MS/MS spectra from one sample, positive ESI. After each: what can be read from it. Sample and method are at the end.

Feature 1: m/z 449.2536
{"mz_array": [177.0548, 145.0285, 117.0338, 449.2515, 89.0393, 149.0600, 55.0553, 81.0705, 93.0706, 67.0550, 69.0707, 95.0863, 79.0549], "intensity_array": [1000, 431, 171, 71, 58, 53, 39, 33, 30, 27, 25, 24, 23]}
Fragment formulas: 177.0548 C10H9O3+, 145.0285 C9H5O2+, 117.0338 C8H5O+. Composition C25H37O7+; not identified further. CE 27.5.

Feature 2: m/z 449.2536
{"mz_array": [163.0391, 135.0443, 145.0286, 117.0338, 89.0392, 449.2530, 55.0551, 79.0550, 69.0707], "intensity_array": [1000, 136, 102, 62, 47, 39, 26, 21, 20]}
Composition C25H37O7+; not identified further. CE 27.5.

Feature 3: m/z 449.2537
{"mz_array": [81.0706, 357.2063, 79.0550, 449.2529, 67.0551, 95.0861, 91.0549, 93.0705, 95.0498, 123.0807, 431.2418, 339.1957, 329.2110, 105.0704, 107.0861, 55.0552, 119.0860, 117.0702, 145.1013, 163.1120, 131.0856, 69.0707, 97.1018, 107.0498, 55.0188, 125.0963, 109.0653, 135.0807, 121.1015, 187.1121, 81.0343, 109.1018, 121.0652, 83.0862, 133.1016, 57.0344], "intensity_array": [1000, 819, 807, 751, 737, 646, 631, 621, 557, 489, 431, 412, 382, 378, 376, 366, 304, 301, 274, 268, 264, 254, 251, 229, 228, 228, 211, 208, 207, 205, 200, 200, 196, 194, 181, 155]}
Composition C25H37O7+; not identified further. CE 27.5.

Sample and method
Organism listed for the study: Nephrolepis auriculata
Instrument: Q Exactive
Title: Reference metabolome of Nephrolepis auriculata, several tissues, redundant spectra removed
